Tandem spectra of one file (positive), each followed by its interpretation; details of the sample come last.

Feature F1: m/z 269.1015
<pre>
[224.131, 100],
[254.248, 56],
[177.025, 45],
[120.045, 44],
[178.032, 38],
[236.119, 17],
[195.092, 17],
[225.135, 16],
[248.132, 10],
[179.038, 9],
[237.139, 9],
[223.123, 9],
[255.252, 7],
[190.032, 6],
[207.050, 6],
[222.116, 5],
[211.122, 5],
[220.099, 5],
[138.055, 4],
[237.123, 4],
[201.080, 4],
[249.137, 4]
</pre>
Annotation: No confident match or formula. RT 17.1 min.

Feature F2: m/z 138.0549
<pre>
[120.045, 100] [C7H6NO+ loss of H2O],
[92.050, 95] [C6H6N+ loss of CH2O2],
[65.039, 18] [C5H5+ loss of C2H3NO2],
[121.048, 9],
[93.053, 7]
</pre>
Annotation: The ion is C7H8NO2+. Estimated probability 1.00. RT 17.2 min.

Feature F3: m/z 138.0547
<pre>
[120.045, 100] [C7H6NO+ loss of H2O],
[92.050, 85] [C6H6N+ loss of CH2O2],
[65.038, 16] [C5H5+ loss of C2H3NO2],
[121.048, 8],
[93.053, 6]
</pre>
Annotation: The ion is C7H8NO2+. Class: Benzene and substituted derivatives. Estimated probability 1.00. RT 17.2 min.

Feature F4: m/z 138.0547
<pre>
[120.045, 100] [C7H6NO+ loss of H2O],
[92.050, 95] [C6H6N+ loss of CH2O2],
[65.038, 18] [C5H5+ loss of C2H3NO2],
[121.048, 9],
[93.053, 6]
</pre>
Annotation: The ion is C7H8NO2+. Estimated probability 1.00. RT 17.2 min.

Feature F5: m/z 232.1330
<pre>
[214.123, 100] [C14H16NO+ loss of H2O],
[188.143, 50] [C13H18N+ loss of CO2],
[58.961, 39],
[198.079, 36],
[99.988, 35],
[144.080, 30] [C10H10N+ loss of C4H8O2],
[120.044, 26] [C7H6NO+],
[158.095, 21],
[170.084, 21],
[215.126, 18],
[172.113, 17] [C12H14N+ loss of C2H4O2],
[146.095, 17],
[205.054, 16],
[232.134, 14] [C14H18NO2+ precursor],
[84.959, 14],
[186.129, 13] [C13H16N+ loss of CH2O2],
[95.085, 12] [C7H11+],
[199.098, 12],
[172.075, 12] [C11H10NO+ loss of C3H8O],
[181.087, 11],
[145.089, 10],
[191.975, 9]
</pre>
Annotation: Ion C14H18NO2+, likely [M+H]+ of C14H17NO2; structure open. Estimated probability 0.91. RT 17.2 min.

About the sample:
Source: Pseudomonas protegens
MS platform: maXis
Preparation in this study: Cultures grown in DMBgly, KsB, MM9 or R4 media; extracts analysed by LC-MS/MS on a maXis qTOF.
Strain: Pf5
Medium: DMBgly
Study: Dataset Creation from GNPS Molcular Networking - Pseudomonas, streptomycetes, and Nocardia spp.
